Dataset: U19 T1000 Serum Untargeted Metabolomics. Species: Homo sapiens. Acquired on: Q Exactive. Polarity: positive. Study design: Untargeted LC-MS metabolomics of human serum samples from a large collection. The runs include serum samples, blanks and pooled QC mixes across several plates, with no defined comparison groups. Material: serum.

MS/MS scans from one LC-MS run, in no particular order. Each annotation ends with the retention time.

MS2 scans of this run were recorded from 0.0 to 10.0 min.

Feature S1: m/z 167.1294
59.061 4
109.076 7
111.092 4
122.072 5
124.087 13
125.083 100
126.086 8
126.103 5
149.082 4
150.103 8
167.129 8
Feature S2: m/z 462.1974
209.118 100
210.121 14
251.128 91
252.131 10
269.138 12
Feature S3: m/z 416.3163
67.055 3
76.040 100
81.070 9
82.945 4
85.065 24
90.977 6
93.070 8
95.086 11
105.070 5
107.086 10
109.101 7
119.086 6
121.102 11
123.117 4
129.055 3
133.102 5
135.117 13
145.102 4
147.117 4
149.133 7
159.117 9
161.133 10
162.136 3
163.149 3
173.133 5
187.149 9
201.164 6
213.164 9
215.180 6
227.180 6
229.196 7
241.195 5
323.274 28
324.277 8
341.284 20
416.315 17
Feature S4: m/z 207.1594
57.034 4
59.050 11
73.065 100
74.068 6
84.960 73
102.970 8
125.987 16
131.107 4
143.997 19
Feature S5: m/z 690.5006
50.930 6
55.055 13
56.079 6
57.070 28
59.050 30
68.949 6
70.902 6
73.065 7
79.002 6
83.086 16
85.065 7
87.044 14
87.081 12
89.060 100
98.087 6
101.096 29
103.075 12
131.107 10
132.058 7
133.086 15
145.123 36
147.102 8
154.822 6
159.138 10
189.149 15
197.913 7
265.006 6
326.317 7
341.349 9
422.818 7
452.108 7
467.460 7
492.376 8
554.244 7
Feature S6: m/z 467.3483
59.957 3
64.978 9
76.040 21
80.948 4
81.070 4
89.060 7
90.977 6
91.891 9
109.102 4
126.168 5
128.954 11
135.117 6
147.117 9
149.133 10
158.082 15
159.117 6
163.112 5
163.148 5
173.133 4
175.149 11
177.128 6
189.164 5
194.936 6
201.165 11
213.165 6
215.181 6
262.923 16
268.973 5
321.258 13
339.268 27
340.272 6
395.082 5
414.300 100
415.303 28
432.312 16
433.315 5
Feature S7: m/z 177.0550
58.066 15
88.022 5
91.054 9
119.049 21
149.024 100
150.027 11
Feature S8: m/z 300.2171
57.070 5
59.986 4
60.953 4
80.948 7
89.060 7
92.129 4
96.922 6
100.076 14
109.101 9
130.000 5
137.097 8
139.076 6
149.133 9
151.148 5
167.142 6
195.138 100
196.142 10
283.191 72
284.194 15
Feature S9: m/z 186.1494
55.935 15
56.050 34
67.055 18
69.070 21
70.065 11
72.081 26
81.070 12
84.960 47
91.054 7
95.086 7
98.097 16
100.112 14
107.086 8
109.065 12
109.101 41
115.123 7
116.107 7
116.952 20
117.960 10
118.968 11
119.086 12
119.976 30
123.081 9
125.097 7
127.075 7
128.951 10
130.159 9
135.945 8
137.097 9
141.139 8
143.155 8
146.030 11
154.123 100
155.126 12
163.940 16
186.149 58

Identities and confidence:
S1 (167.1294): The ion is C8H15N4+. Retention time: 8.18 min.
Peak assignments: 167.129 C8H15N4+ precursor | 150.103 C8H12N3+ | 126.103 C6H12N3+ | 125.083 C5H9N4+ | 124.087 C6H10N3+ | 122.072 C6H8N3+ | 111.092 C6H11N2+ | 109.076 C6H9N2+
S2 (462.1974): C20H32NO11+; most likely C20H28O11 as [M+NH4]+. No structure assigned. Retention time: 3.96 min.
Peak assignments: 269.138 C14H21O5+ | 251.128 C14H19O4+ | 209.118 C12H17O3+
S3 (416.3163): The ion is C26H42NO3+. Class: Steroids and steroid derivatives. Retention time: 4.35 min.
Peak assignments: 416.315 C26H42NO3+ precursor | 341.284 C24H37O+ | 323.274 C24H35+ | 241.195 C18H25+ | 229.196 C17H25+ | 227.180 C17H23+ | 215.180 C16H23+ | 213.164 C16H21+ | 201.164 C15H21+ | 187.149 C14H19+ | 173.133 C13H17+ | 161.133 C12H17+ | 159.117 C12H15+ | 149.133 C11H17+ | 135.117 C10H15+ | 133.102 C10H13+ | 123.117 C9H15+ | 121.102 C9H13+ | 119.086 C9H11+ | 109.101 C8H13+ | 107.086 C8H11+ | 105.070 C8H9+ | 95.086 C7H11+ | 93.070 C7H9+ | 85.065 C5H9O+ | 81.070 C6H9+ | 76.040 C2H6NO2+
S4 (207.1594): C10H23O4+; most likely C10H22O4 as [M+H]+. No structure assigned. Class: Organooxygen compounds. Retention time: 2.73 min.
Ranked candidates for C10H22O4 [M+H]+: COCC(C)OCC(C)OCC(C)O: 0.48 | 2-[2-(2-methoxypropoxy)propoxy]propan-1-ol, COC(C)COC(C)COC(C)CO: 0.11 | 2-[1-(1-methoxypropan-2-yloxy)propan-2-yloxy]propan-1-ol, COCC(C)OCC(C)OC(C)CO: 0.04 | 1-[1-(2-methoxypropoxy)propan-2-yloxy]propan-2-ol, COC(C)COCC(C)OCC(C)O: 0.04 | not listed: 0.33
Peak assignments: 131.107 C7H15O2+ | 73.065 C4H9O+ | 59.050 C3H7O+
S5 (690.5006): C33H72NO13+; most likely C33H68O13 as [M+NH4]+. No structure assigned. Class: Organooxygen compounds. Retention time: 4.52 min.
Peak assignments: 189.149 C10H21O3+ | 159.138 C9H19O2+ | 147.102 C7H15O3+ | 145.123 C8H17O2+ | 133.086 C6H13O3+ | 131.107 C7H15O2+ | 103.075 C5H11O2+ | 101.096 C6H13O+ | 89.060 C4H9O2+ | 87.081 C5H11O+ | 87.044 C4H7O2+ | 85.065 C5H9O+ | 83.086 C6H11+ | 79.002 CH3O4+ | 73.065 C4H9O+ | 59.050 C3H7O+ | 57.070 C4H9+ | 55.055 C4H7+
S6 (467.3483): [M+NH4]+ of C26H43NO5. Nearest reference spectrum Glycoursodeoxycholic acid, C1CC(C(C)CCC(=O)NCC(=O)O)C2(C)CCC3C(C(O)CC4CC(O)CCC43C)C12; the fit is partial, so an isomer is as likely. Retention time: 4.37 min.
Peak assignments: 432.312 C26H42NO4+ | 414.300 C26H40NO3+ | 339.268 C24H35O+ | 321.258 C24H33+ | 215.181 C16H23+ | 213.165 C16H21+ | 201.165 C15H21+ | 189.164 C14H21+ | 177.128 C12H17O+ | 175.149 C13H19+ | 163.112 C11H15O+ | 159.117 C12H15+ | 158.082 C7H12NO3+ | 149.133 C11H17+ | 147.117 C11H15+ | 109.102 C8H13+ | 81.070 C6H9+ | 76.040 C2H6NO2+
S7 (177.0550): The ion is C10H9O3+. Possibly formed in the source. Retention time: 4.45 min.
Peak assignments: 149.024 C8H5O3+ | 119.049 C8H7O+ | 91.054 C7H7+
S8 (300.2171): The ion is C16H30NO4+. Retention time: 5.22 min.
Peak assignments: 283.191 C16H27O4+ | 195.138 C12H19O2+ | 151.148 C11H19+ | 149.133 C11H17+ | 139.076 C8H11O2+ | 137.097 C9H13O+ | 109.101 C8H13+ | 57.070 C4H9+
S9 (186.1494): C10H20NO2+; most likely C10H19NO2 as [M+H]+. No structure assigned. Retention time: 3.10 min.
Ranked candidates for C10H19NO2 [M+H]+: methyl 2-[1-(aminomethyl)cyclohexyl]acetate, COC(=O)CC1(CN)CCCCC1: 0.23 | not listed: 0.77
Peak assignments: 186.149 C10H20NO2+ precursor | 154.123 C9H16NO+ | 137.097 C9H13O+ | 130.159 C8H20N+ | 127.075 C7H11O2+ | 125.097 C8H13O+ | 123.081 C8H11O+ | 119.086 C9H11+ | 116.107 C6H14NO+ | 109.101 C8H13+ | 109.065 C7H9O+ | 107.086 C8H11+ | 100.112 C6H14N+ | 98.097 C6H12N+ | 95.086 C7H11+ | 91.054 C7H7+ | 81.070 C6H9+ | 72.081 C4H10N+ | 70.065 C4H8N+ | 69.070 C5H9+ | 67.055 C5H7+ | 56.050 C3H6N+
